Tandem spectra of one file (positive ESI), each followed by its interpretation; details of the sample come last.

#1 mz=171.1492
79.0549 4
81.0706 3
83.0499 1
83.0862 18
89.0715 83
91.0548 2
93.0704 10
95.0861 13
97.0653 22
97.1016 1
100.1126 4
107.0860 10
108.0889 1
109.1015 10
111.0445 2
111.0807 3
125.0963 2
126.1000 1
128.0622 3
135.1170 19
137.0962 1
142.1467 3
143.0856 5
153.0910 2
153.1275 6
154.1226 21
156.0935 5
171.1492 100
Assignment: C9H19N2O+; most likely C9H18N2O as [M+H]+. No structure assigned. (p = 0.94). Retention 346 s.
Possible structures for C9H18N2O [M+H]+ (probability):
9% 2-amino-N-cyclohexylpropanamide, CC(N)C(=O)NC1CCCCC1
5% 3-amino-N-cyclohexylpropanamide, NCCC(=O)NC1CCCCC1
4% 3-(cyclohexylamino)propanamide, NC(=O)CCNC1CCCCC1
82% none of these
Peak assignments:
79.0549 C6H7+ (C3H12N2O lost)
83.0862 C6H11+ (C3H8N2O lost)
89.0715 C3H9N2O+ (C6H10 lost)
93.0704 C7H9+ (C2H10N2O lost)
95.0861 C7H11+ (C2H8N2O lost)
97.0653 C6H9O+ (C3H10N2 lost)
100.1126 C6H14N+ (C3H5NO lost)
107.0860 C8H11+ (CH8N2O lost)
109.1015 C8H13+ (CH6N2O lost)
154.1226 C9H16NO+ (NH3 lost)
171.1492 C9H19N2O+ precursor

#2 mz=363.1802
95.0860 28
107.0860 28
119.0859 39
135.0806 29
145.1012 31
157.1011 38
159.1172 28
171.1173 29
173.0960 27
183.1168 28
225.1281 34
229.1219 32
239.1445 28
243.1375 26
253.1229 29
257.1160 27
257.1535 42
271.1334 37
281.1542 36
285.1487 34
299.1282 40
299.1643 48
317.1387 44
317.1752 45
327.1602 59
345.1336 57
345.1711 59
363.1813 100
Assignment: C20H27O6+; most likely C20H26O6 as [M+H]+. No structure assigned. (p = 0.90). Retention 354 s.
Peak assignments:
95.0860 C7H11+
107.0860 C8H11+
119.0859 C9H11+
135.0806 C9H11O+
145.1012 C11H13+
157.1011 C12H13+
159.1172 C12H15+
171.1173 C13H15+ (C7H12O6 lost)
173.0960 C12H13O+ (C8H14O5 lost)
183.1168 C14H15+ (C6H12O6 lost)
225.1281 C16H17O+ (C4H10O5 lost)
239.1445 C17H19O+ (C3H8O5 lost)
253.1229 C17H17O2+ (C3H10O4 lost)
257.1535 C17H21O2+ (C3H6O4 lost)
271.1334 C17H19O3+ (C3H8O3 lost)
281.1542 C19H21O2+ (CH6O4 lost)
285.1487 C18H21O3+ (C2H6O3 lost)
299.1282 C18H19O4+ (C2H8O2 lost)
299.1643 C19H23O3+ (CH2O2 + H2O lost)
317.1387 C18H21O5+ (C2H6O lost)
317.1752 C19H25O4+ (CH2O2 lost)
327.1602 C20H23O4+ (2 H2O lost)
345.1711 C20H25O5+ (H2O lost)
363.1813 C20H27O6+ precursor

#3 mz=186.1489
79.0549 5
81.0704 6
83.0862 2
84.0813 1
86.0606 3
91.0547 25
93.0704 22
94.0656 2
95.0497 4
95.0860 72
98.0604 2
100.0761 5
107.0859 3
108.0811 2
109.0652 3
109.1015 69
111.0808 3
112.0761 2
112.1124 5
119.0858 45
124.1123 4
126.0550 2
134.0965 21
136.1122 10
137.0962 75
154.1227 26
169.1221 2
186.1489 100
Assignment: Level 3: related to the [M+H]+ ion of gabapentin, NCC1(CC(=O)O)CCCCC1, with +CH2 (+14.0157 Da). Ion C10H20NO2+, neutral C10H19NO2. The scaffold is a hypothesis. Retention 344 s.
Peak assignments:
79.0549 C6H7+ (C4H13NO2 lost)
81.0704 C6H9+ (C4H11NO2 lost)
83.0862 C6H11+ (C4H9NO2 lost)
91.0547 C7H7+ (C3H13NO2 lost)
93.0704 C7H9+ (C3H11NO2 lost)
94.0656 C6H8N+ (C4H12O2 lost)
95.0860 C7H11+ (C3H9NO2 lost)
107.0859 C8H11+ (C2H9NO2 lost)
109.1015 C8H13+ (C2H7NO2 lost)
112.1124 C7H14N+ (C3H6O2 lost)
119.0858 C9H11+ (CH9NO2 lost)
124.1123 C8H14N+ (C2H6O2 lost)
136.1122 C9H14N+ (CH6O2 lost)
137.0962 C9H13O+ (CH7NO lost)
154.1227 C9H16NO+ (CH4O lost)
186.1489 C10H20NO2+ precursor

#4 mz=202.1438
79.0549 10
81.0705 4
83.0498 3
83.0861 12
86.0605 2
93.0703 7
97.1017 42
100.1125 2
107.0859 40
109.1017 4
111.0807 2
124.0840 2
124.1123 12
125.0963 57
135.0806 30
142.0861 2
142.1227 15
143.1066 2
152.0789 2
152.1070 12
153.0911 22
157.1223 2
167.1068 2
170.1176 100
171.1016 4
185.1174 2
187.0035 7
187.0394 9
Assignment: C10H20NO3+; most likely C10H19NO3 as [M+H]+. No structure assigned. (p = 0.99). Retention 341 s.
Possible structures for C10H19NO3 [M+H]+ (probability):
42% methyl 9-amino-9-oxononanoate, COC(=O)CCCCCCCC(N)=O
3% 10-amino-10-oxodecanoic acid, NC(=O)CCCCCCCCC(=O)O
3% 8-amino-3,6-dimethyl-8-oxooctanoic acid, CC(CCC(C)CC(=O)O)CC(N)=O
52% none of these
Peak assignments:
79.0549 C6H7+ (C4H13NO3 lost)
81.0705 C6H9+ (C4H11NO3 lost)
83.0861 C6H11+ (C4H9NO3 lost)
93.0703 C7H9+ (C3H11NO3 lost)
97.1017 C7H13+ (C3H7NO3 lost)
107.0859 C8H11+ (C2H9NO3 lost)
124.1123 C8H14N+ (C2H6O3 lost)
125.0963 C8H13O+ (C2H7NO2 lost)
135.0806 C9H11O+ (CH9NO2 lost)
142.1227 C8H16NO+ (C2H4O2 lost)
152.1070 C9H14NO+ (CH6O2 lost)
153.0911 C9H13O2+ (CH7NO lost)
170.1176 C9H16NO2+ (CH4O lost)
171.1016 C9H15O3+ (CH5N lost)

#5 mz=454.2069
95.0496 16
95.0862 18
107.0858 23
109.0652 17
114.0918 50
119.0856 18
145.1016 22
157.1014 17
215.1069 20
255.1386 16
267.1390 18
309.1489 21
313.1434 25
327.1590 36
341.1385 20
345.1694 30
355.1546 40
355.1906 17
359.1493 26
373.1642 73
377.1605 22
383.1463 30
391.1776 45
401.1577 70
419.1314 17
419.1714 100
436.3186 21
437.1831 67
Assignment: Ion formula C22H32NO9+; adduct and structure open. Likely class: Prenol lipids. (p = 0.99). Retention 345 s.
Peak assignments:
95.0496 C6H7O+
95.0862 C7H11+
107.0858 C8H11+
109.0652 C7H9O+
119.0856 C9H11+
145.1016 C11H13+
157.1014 C12H13+
215.1069 C14H15O2+
255.1386 C17H19O2+ (C5H13NO7 lost)
309.1489 C20H21O3+ (C2H11NO6 lost)
313.1434 C19H21O4+ (C3H11NO5 lost)
341.1385 C20H21O5+ (C2H11NO4 lost)
355.1546 C21H23O5+ (CH9NO4 lost)
359.1493 C20H23O6+ (C2H9NO3 lost)
377.1605 C20H25O7+ (C2H7NO2 lost)
391.1776 C21H27O7+ (CH5NO2 lost)
419.1714 C22H27O8+ (H2O + NH3 lost)
437.1831 C22H29O9+ (NH3 lost)

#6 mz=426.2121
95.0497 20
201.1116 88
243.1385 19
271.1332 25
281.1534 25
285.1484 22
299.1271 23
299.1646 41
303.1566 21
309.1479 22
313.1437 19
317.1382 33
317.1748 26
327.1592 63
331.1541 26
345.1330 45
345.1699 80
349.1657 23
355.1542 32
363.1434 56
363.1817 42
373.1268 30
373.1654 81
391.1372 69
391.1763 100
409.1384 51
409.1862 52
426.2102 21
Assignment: C21H32NO8+; most likely C21H28O8 as [M+NH4]+. No structure assigned. (p = 0.96). Retention 346 s.
Peak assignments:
95.0497 C6H7O+
243.1385 C16H19O2+ (C5H13NO6 lost)
299.1646 C19H23O3+ (C2H9NO5 lost)
313.1437 C19H21O4+ (C2H11NO4 lost)
317.1748 C19H25O4+ (C2H7NO4 lost)
327.1592 C20H23O4+ (CH9NO4 lost)
331.1541 C19H23O5+ (C2H9NO3 lost)
345.1699 C20H25O5+ (CH7NO3 lost)
349.1657 C19H25O6+ (C2H7NO2 lost)
355.1542 C21H23O5+ (H9NO3 lost)
363.1817 C20H27O6+ (CH5NO2 lost)
373.1654 C21H25O6+ (2 H2O + NH3 lost)
391.1763 C21H27O7+ (H2O + NH3 lost)
409.1862 C21H29O8+ (NH3 lost)
426.2102 C21H32NO8+ precursor

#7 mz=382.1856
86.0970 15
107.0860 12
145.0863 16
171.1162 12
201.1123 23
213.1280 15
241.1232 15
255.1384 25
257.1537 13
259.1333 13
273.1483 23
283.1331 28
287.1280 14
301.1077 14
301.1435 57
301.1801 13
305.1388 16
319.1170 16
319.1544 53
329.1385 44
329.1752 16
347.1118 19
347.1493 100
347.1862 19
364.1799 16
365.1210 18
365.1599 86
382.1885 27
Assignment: C19H28NO7+; most likely C19H24O7 as [M+NH4]+. No structure assigned. (p = 0.96). Retention 331 s.
Peak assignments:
107.0860 C8H11+
145.0863 C7H13O3+
201.1123 C10H17O4+ (C9H11NO3 lost)
213.1280 C15H17O+ (C4H11NO6 lost)
241.1232 C16H17O2+ (C3H11NO5 lost)
255.1384 C17H19O2+ (C2H9NO5 lost)
257.1537 C17H21O2+ (C2H7NO5 lost)
259.1333 C16H19O3+ (C3H9NO4 lost)
283.1331 C18H19O3+ (CH9NO4 lost)
287.1280 C17H19O4+ (C2H9NO3 lost)
301.1077 C17H17O5+ (C2H11NO2 lost)
301.1435 C18H21O4+ (CH7NO3 lost)
305.1388 C17H21O5+ (C2H7NO2 lost)
319.1544 C18H23O5+ (CH5NO2 lost)
329.1385 C19H21O5+ (2 H2O + NH3 lost)
347.1493 C19H23O6+ (H2O + NH3 lost)
365.1599 C19H25O7+ (NH3 lost)
382.1885 C19H28NO7+ precursor

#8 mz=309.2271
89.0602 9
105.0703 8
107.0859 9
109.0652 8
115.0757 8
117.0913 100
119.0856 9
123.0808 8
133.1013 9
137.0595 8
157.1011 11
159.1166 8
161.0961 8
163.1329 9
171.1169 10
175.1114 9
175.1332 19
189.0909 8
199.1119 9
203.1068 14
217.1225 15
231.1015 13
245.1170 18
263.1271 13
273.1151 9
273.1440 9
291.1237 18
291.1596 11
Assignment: C15H33O6+; most likely C15H32O6 as [M+H]+. No structure assigned. (p = 0.98). Retention 329 s.
Peak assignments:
89.0602 C4H9O2+
105.0703 C8H9+
107.0859 C8H11+
109.0652 C7H9O+
115.0757 C6H11O2+ (C9H22O4 lost)
117.0913 C6H13O2+ (C9H20O4 lost)
119.0856 C9H11+ (C6H22O6 lost)
123.0808 C8H11O+ (C7H22O5 lost)
133.1013 C10H13+ (C5H20O6 lost)
137.0595 C8H9O2+ (C7H24O4 lost)
157.1011 C12H13+ (C3H20O6 lost)
159.1166 C12H15+ (C3H18O6 lost)
161.0961 C11H13O+ (C4H20O5 lost)
163.1329 C8H19O3+ (C7H14O3 lost)
175.1332 C9H19O3+ (C6H14O3 lost)

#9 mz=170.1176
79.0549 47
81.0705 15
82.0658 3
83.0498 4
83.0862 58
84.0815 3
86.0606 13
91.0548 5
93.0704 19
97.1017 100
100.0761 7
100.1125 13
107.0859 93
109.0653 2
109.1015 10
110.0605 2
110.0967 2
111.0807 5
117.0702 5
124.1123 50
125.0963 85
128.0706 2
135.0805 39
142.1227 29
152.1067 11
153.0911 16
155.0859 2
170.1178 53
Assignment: Ion formula C9H16NO2+; adduct and structure open. May be an in-source fragment. (p = 1.00). Retention 330 s.
Peak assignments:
79.0549 C6H7+ (C3H9NO2 lost)
81.0705 C6H9+ (C3H7NO2 lost)
83.0862 C6H11+ (C3H5NO2 lost)
86.0606 C4H8NO+ (C5H8O lost)
91.0548 C7H7+ (C2H9NO2 lost)
93.0704 C7H9+ (C2H7NO2 lost)
97.1017 C7H13+ (C2H3NO2 lost)
100.0761 C5H10NO+ (C4H6O lost)
100.1125 C6H14N+ (C3H2O2 lost)
107.0859 C8H11+ (CH5NO2 lost)
109.1015 C8H13+ (CH3NO2 lost)
111.0807 C7H11O+ (C2H5NO lost)
117.0702 C9H9+ (2 H2O + NH3 lost)
124.1123 C8H14N+ (CH2O2 lost)
125.0963 C8H13O+ (CH3NO lost)
135.0805 C9H11O+ (H2O + NH3 lost)
142.1227 C8H16NO+ (CO lost)
152.1067 C9H14NO+ (H2O lost)
153.0911 C9H13O2+ (NH3 lost)
170.1178 C9H16NO2+ precursor

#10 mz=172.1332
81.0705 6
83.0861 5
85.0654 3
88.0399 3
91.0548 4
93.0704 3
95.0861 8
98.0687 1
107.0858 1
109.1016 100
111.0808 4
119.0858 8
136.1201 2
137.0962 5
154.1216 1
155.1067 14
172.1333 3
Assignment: Ion formula C9H18NO2+; adduct and structure open. (p = 1.00). Retention 350 s.
Peak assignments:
81.0705 C6H9+ (C3H9NO2 lost)
83.0861 C6H11+ (C3H7NO2 lost)
95.0861 C7H11+ (C2H7NO2 lost)
109.1016 C8H13+ (CH5NO2 lost)
111.0808 C7H11O+ (C2H7NO lost)
119.0858 C9H11+ (2 H2O + NH3 lost)
137.0962 C9H13O+ (H2O + NH3 lost)
155.1067 C9H15O2+ (NH3 lost)
172.1333 C9H18NO2+ precursor

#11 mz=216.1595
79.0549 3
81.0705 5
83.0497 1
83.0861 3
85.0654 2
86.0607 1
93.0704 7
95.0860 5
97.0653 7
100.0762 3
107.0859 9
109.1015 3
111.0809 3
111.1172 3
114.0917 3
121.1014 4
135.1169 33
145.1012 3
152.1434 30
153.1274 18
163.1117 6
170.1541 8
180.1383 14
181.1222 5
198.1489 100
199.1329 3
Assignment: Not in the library, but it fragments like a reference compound (CCCC(C)CC(CN)CC(=O)O) offset by +27.9949 = +CO. Ion C11H22NO3+, neutral C11H21NO3. The formula is firmer than the structure. Retention 345 s.
Peak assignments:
79.0549 C6H7+ (C5H15NO3 lost)
81.0705 C6H9+ (C5H13NO3 lost)
83.0497 C5H7O+ (C6H15NO2 lost)
83.0861 C6H11+ (C5H11NO3 lost)
85.0654 C5H9O+ (C6H13NO2 lost)
93.0704 C7H9+ (C4H13NO3 lost)
95.0860 C7H11+ (C4H11NO3 lost)
97.0653 C6H9O+ (C5H13NO2 lost)
100.0762 C5H10NO+ (C6H12O2 lost)
107.0859 C8H11+ (C3H11NO3 lost)
109.1015 C8H13+ (C3H9NO3 lost)
111.0809 C7H11O+ (C4H11NO2 lost)
111.1172 C8H15+ (C3H7NO3 lost)
135.1169 C10H15+ (CH7NO3 lost)
152.1434 C10H18N+ (CH2O2 + H2O lost)
153.1274 C10H17O+ (CH5NO2 lost)
163.1117 C11H15O+ (2 H2O + NH3 lost)
170.1541 C10H20NO+ (CH2O2 lost)
180.1383 C11H18NO+ (2 H2O lost)
181.1222 C11H17O2+ (H2O + NH3 lost)
198.1489 C11H20NO2+ (H2O lost)
199.1329 C11H19O3+ (NH3 lost)

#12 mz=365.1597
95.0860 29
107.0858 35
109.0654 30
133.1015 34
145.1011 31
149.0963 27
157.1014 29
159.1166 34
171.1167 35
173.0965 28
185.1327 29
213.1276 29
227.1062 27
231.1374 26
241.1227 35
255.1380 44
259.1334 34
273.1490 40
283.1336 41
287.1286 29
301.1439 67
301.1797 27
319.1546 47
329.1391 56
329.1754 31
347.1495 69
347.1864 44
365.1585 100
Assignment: Ion formula C19H25O7+; adduct and structure open. (p = 1.00). Retention 352 s.
Peak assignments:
95.0860 C7H11+
107.0858 C8H11+
109.0654 C7H9O+
133.1015 C10H13+
145.1011 C11H13+
149.0963 C10H13O+
157.1014 C12H13+
159.1166 C12H15+
171.1167 C13H15+ (C6H10O7 lost)
173.0965 C12H13O+ (C7H12O6 lost)
185.1327 C14H17+ (C5H8O7 lost)
213.1276 C15H17O+ (C4H8O6 lost)
241.1227 C16H17O2+ (C3H8O5 lost)
255.1380 C17H19O2+ (C2H6O5 lost)
259.1334 C16H19O3+ (C3H6O4 lost)
273.1490 C17H21O3+ (C2H4O4 lost)
283.1336 C18H19O3+ (CH6O4 lost)
287.1286 C17H19O4+ (C2H6O3 lost)
301.1439 C18H21O4+ (CH2O2 + H2O lost)
319.1546 C18H23O5+ (CH2O2 lost)
329.1391 C19H21O5+ (2 H2O lost)
347.1495 C19H23O6+ (H2O lost)
365.1585 C19H25O7+ precursor

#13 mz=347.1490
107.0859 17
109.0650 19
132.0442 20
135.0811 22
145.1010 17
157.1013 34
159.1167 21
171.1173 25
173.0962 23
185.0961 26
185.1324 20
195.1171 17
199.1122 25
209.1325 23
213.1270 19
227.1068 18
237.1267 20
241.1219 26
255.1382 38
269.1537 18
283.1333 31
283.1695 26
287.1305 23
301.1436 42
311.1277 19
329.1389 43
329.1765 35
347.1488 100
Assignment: Ion formula C19H23O6+; adduct and structure open. (p = 1.00). Retention 341 s.
Peak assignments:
107.0859 C8H11+
109.0650 C7H9O+
135.0811 C9H11O+
145.1010 C11H13+
157.1013 C12H13+ (C7H10O6 lost)
159.1167 C12H15+ (C7H8O6 lost)
171.1173 C13H15+ (C6H8O6 lost)
173.0962 C12H13O+ (C7H10O5 lost)
185.0961 C13H13O+ (C6H10O5 lost)
185.1324 C14H17+ (C5H6O6 lost)
195.1171 C15H15+ (C4H8O6 lost)
199.1122 C14H15O+ (C5H8O5 lost)
209.1325 C16H17+ (C3H6O6 lost)
227.1068 C15H15O2+ (C4H8O4 lost)
255.1382 C17H19O2+ (C2H4O4 lost)
269.1537 C18H21O2+ (CH2O4 lost)
283.1333 C18H19O3+ (CH2O2 + H2O lost)
301.1436 C18H21O4+ (CH2O2 lost)
329.1389 C19H21O5+ (H2O lost)
347.1488 C19H23O6+ precursor

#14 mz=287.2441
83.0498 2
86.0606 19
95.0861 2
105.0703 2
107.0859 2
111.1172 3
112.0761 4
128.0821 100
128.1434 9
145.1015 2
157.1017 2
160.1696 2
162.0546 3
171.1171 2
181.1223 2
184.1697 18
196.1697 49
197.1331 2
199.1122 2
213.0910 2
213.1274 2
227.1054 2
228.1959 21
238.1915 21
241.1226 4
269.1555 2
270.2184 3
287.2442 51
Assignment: C14H31N4O2+; most likely C14H30N4O2 as [M+H]+. No structure assigned. (p = 0.75). Retention 338 s.
Peak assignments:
86.0606 C4H8NO+
128.0821 C5H10N3O+ (C9H21NO lost)
128.1434 C8H18N+ (C6H13N3O2 lost)
184.1697 C11H22NO+ (C3H9N3O lost)
196.1697 C12H22NO+ (C2H9N3O lost)
228.1959 C13H26NO2+ (CH5N3 lost)
238.1915 C13H24N3O+ (CH7NO lost)
287.2442 C14H31N4O2+ precursor

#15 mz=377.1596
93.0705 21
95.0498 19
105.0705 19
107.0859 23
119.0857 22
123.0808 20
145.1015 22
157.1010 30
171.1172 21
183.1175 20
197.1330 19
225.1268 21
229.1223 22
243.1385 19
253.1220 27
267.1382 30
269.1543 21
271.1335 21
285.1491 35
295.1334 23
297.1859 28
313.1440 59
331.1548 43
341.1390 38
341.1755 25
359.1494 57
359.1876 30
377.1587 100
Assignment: Ion formula C20H25O7+; adduct and structure open. (p = 1.00). Retention 335 s.
Peak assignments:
93.0705 C7H9+
95.0498 C6H7O+
105.0705 C8H9+
107.0859 C8H11+
119.0857 C9H11+
123.0808 C8H11O+
145.1015 C11H13+
157.1010 C12H13+
171.1172 C13H15+
183.1175 C14H15+ (C6H10O7 lost)
197.1330 C15H17+ (C5H8O7 lost)
229.1223 C15H17O2+ (C5H8O5 lost)
243.1385 C16H19O2+ (C4H6O5 lost)
267.1382 C18H19O2+ (C2H6O5 lost)
269.1543 C18H21O2+ (C2H4O5 lost)
271.1335 C17H19O3+ (C3H6O4 lost)
285.1491 C18H21O3+ (C2H4O4 lost)
295.1334 C19H19O3+ (CH6O4 lost)
313.1440 C19H21O4+ (CH2O2 + H2O lost)
331.1548 C19H23O5+ (CH2O2 lost)
341.1390 C20H21O5+ (2 H2O lost)
359.1494 C20H23O6+ (H2O lost)
377.1587 C20H25O7+ precursor

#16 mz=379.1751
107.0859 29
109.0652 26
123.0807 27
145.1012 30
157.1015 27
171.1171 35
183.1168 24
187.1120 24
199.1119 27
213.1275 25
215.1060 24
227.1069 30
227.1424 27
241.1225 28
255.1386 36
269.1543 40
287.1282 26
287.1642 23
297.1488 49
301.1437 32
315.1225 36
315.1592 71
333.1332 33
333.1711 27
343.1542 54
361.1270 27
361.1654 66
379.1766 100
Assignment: C20H27O7+; most likely C20H26O7 as [M+H]+. No structure assigned. (p = 0.93). Retention 343 s.
Peak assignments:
107.0859 C8H11+
109.0652 C7H9O+
123.0807 C8H11O+
145.1012 C11H13+
157.1015 C12H13+
171.1171 C13H15+
183.1168 C14H15+ (C6H12O7 lost)
187.1120 C13H15O+ (C7H12O6 lost)
199.1119 C14H15O+ (C6H12O6 lost)
213.1275 C15H17O+ (C5H10O6 lost)
227.1069 C15H15O2+ (C5H12O5 lost)
241.1225 C16H17O2+ (C4H10O5 lost)
255.1386 C17H19O2+ (C3H8O5 lost)
269.1543 C18H21O2+ (C2H6O5 lost)
287.1282 C17H19O4+ (C3H8O3 lost)
287.1642 C18H23O3+ (C2H4O4 lost)
297.1488 C19H21O3+ (CH6O4 lost)
301.1437 C18H21O4+ (C2H6O3 lost)
315.1592 C19H23O4+ (CH2O2 + H2O lost)
333.1711 C19H25O5+ (CH2O2 lost)
343.1542 C20H23O5+ (2 H2O lost)
361.1654 C20H25O6+ (H2O lost)
379.1766 C20H27O7+ precursor

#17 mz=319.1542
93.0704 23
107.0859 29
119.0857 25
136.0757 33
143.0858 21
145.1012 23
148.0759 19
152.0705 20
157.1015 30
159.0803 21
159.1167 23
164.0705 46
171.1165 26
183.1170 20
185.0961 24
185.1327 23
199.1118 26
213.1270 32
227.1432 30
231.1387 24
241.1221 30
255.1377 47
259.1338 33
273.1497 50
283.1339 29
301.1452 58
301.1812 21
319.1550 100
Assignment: Ion formula C18H23O5+; adduct and structure open. (p = 0.94) May be an in-source fragment of scan 12. Retention 353 s.
Peak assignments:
93.0704 C7H9+
107.0859 C8H11+
119.0857 C9H11+
143.0858 C11H11+ (C7H12O5 lost)
145.1012 C11H13+ (C7H10O5 lost)
157.1015 C12H13+ (C6H10O5 lost)
159.0803 C11H11O+ (C7H12O4 lost)
159.1167 C12H15+ (C6H8O5 lost)
171.1165 C13H15+ (C5H8O5 lost)
183.1170 C14H15+ (C4H8O5 lost)
185.0961 C13H13O+ (C5H10O4 lost)
185.1327 C14H17+ (C4H6O5 lost)
199.1118 C14H15O+ (C4H8O4 lost)
227.1432 C16H19O+ (C2H4O4 lost)
231.1387 C15H19O2+ (C3H4O3 lost)
259.1338 C16H19O3+ (C2H4O2 lost)
273.1497 C17H21O3+ (CH2O2 lost)
283.1339 C18H19O3+ (2 H2O lost)
301.1452 C18H21O4+ (H2O lost)
319.1550 C18H23O5+ precursor

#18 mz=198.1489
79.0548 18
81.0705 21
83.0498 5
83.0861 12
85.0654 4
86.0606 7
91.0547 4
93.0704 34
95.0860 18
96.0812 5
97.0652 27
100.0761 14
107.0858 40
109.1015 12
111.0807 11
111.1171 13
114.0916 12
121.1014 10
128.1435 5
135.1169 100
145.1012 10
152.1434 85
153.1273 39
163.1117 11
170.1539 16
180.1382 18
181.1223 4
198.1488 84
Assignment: Ion formula C11H20NO2+; adduct and structure open. (p = 1.00). Retention 344 s.
Peak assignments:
79.0548 C6H7+ (C5H13NO2 lost)
81.0705 C6H9+ (C5H11NO2 lost)
83.0498 C5H7O+ (C6H13NO lost)
83.0861 C6H11+ (C5H9NO2 lost)
85.0654 C5H9O+ (C6H11NO lost)
86.0606 C4H8NO+ (C7H12O lost)
93.0704 C7H9+ (C4H11NO2 lost)
95.0860 C7H11+ (C4H9NO2 lost)
96.0812 C6H10N+ (C5H10O2 lost)
97.0652 C6H9O+ (C5H11NO lost)
100.0761 C5H10NO+ (C6H10O lost)
107.0858 C8H11+ (C3H9NO2 lost)
109.1015 C8H13+ (C3H7NO2 lost)
111.0807 C7H11O+ (C4H9NO lost)
111.1171 C8H15+ (C3H5NO2 lost)
114.0916 C6H12NO+ (C5H8O lost)
121.1014 C9H13+ (C2H7NO2 lost)
128.1435 C8H18N+ (C3H2O2 lost)
135.1169 C10H15+ (CH5NO2 lost)
145.1012 C11H13+ (2 H2O + NH3 lost)
152.1434 C10H18N+ (CH2O2 lost)
153.1273 C10H17O+ (CH3NO lost)
163.1117 C11H15O+ (H2O + NH3 lost)
170.1539 C10H20NO+ (CO lost)
180.1382 C11H18NO+ (H2O lost)
181.1223 C11H17O2+ (NH3 lost)
198.1488 C11H20NO2+ precursor

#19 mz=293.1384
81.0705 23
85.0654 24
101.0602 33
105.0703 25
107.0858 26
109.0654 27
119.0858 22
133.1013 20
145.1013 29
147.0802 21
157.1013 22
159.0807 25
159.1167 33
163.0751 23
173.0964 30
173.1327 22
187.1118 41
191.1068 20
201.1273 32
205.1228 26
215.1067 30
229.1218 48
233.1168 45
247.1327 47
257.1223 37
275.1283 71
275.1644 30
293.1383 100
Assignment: Ion formula C16H21O5+; adduct and structure open. (p = 1.00). Retention 353 s.
Peak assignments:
81.0705 C6H9+
85.0654 C5H9O+
101.0602 C5H9O2+ (C11H12O3 lost)
105.0703 C8H9+ (C8H12O5 lost)
107.0858 C8H11+ (C8H10O5 lost)
109.0654 C7H9O+ (C9H12O4 lost)
119.0858 C9H11+ (C7H10O5 lost)
133.1013 C10H13+ (C6H8O5 lost)
145.1013 C11H13+ (C5H8O5 lost)
147.0802 C10H11O+ (C6H10O4 lost)
157.1013 C12H13+ (C4H8O5 lost)
159.0807 C11H11O+ (C5H10O4 lost)
159.1167 C12H15+ (C4H6O5 lost)
163.0751 C10H11O2+ (C6H10O3 lost)
173.0964 C12H13O+ (C4H8O4 lost)
173.1327 C13H17+ (C3H4O5 lost)
187.1118 C13H15O+ (C3H6O4 lost)
191.1068 C12H15O2+ (C4H6O3 lost)
201.1273 C14H17O+ (C2H4O4 lost)
205.1228 C13H17O2+ (C3H4O3 lost)
215.1067 C14H15O2+ (C2H6O3 lost)
247.1327 C15H19O3+ (CH2O2 lost)
275.1283 C16H19O4+ (H2O lost)
293.1383 C16H21O5+ precursor

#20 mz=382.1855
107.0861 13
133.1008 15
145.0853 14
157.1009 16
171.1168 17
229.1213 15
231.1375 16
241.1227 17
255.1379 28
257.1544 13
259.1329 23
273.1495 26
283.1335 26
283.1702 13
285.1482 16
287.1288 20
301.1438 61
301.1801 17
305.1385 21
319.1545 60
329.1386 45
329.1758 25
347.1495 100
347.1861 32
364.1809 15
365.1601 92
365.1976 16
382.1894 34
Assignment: C19H28NO7+; most likely C19H24O7 as [M+NH4]+. No structure assigned. (p = 0.96). Retention 351 s.
Peak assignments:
107.0861 C8H11+
133.1008 C10H13+
157.1009 C12H13+
171.1168 C13H15+
241.1227 C16H17O2+ (C3H11NO5 lost)
255.1379 C17H19O2+ (C2H9NO5 lost)
257.1544 C17H21O2+ (C2H7NO5 lost)
259.1329 C16H19O3+ (C3H9NO4 lost)
273.1495 C17H21O3+ (C2H7NO4 lost)
283.1335 C18H19O3+ (CH9NO4 lost)
287.1288 C17H19O4+ (C2H9NO3 lost)
301.1438 C18H21O4+ (CH7NO3 lost)
305.1385 C17H21O5+ (C2H7NO2 lost)
319.1545 C18H23O5+ (CH5NO2 lost)
329.1386 C19H21O5+ (2 H2O + NH3 lost)
347.1495 C19H23O6+ (H2O + NH3 lost)
365.1601 C19H25O7+ (NH3 lost)
382.1894 C19H28NO7+ precursor

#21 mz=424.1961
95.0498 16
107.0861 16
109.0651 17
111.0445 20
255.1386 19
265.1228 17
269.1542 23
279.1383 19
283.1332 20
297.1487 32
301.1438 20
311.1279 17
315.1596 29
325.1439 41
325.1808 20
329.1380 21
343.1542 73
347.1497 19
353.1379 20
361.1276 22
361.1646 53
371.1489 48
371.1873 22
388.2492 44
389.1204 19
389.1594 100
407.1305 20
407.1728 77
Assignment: C21H30NO8+; most likely C21H26O8 as [M+NH4]+. No structure assigned. (p = 0.93). Retention 333 s.
Peak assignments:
95.0498 C6H7O+
107.0861 C8H11+
109.0651 C7H9O+
111.0445 C6H7O2+
255.1386 C17H19O2+ (C4H11NO6 lost)
265.1228 C18H17O2+ (C3H13NO6 lost)
269.1542 C18H21O2+ (C3H9NO6 lost)
279.1383 C19H19O2+ (C2H11NO6 lost)
283.1332 C18H19O3+ (C3H11NO5 lost)
297.1487 C19H21O3+ (C2H9NO5 lost)
301.1438 C18H21O4+ (C3H9NO4 lost)
311.1279 C19H19O4+ (C2H11NO4 lost)
315.1596 C19H23O4+ (C2H7NO4 lost)
325.1439 C20H21O4+ (CH9NO4 lost)
343.1542 C20H23O5+ (CH7NO3 lost)
347.1497 C19H23O6+ (C2H7NO2 lost)
361.1646 C20H25O6+ (CH5NO2 lost)
371.1489 C21H23O6+ (2 H2O + NH3 lost)
389.1594 C21H25O7+ (H2O + NH3 lost)

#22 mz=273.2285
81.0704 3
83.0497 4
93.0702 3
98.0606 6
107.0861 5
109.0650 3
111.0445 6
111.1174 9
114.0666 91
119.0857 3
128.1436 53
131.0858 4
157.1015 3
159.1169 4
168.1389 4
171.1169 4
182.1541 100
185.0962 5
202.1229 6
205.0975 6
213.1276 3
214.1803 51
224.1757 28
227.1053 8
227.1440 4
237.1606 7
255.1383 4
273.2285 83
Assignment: C13H29N4O2+; most likely C13H28N4O2 as [M+H]+. No structure assigned. (p = 0.78). Retention 335 s.
Peak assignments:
83.0497 C5H7O+ (C8H22N4O lost)
98.0606 C5H8NO+ (C8H21N3O lost)
107.0861 C8H11+ (C5H18N4O2 lost)
111.0445 C6H7O2+ (C7H22N4 lost)
111.1174 C8H15+ (C5H14N4O2 lost)
114.0666 C4H8N3O+ (C9H21NO lost)
128.1436 C8H18N+ (C5H11N3O2 lost)
131.0858 C10H11+ (C3H18N4O2 lost)
182.1541 C11H20NO+ (C2H9N3O lost)
214.1803 C12H24NO2+ (CH5N3 lost)
224.1757 C12H22N3O+ (CH7NO lost)
273.2285 C13H29N4O2+ precursor

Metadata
Source given for the study: environmental samples
Instrument: Q Exactive
Study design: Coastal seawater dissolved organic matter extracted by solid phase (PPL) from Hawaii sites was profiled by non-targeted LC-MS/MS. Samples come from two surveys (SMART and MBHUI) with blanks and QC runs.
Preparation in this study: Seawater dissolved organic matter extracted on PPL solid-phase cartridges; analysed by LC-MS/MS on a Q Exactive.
Sample metadata: setting: coastal survey (MBHUI); material: seawater dissolved organic matter (PPL extract); extract: PPL solid phase extraction
Data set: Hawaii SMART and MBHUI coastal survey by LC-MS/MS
Tags: DOM, Hawaii, Non-targeted LC-MS/MS
Repository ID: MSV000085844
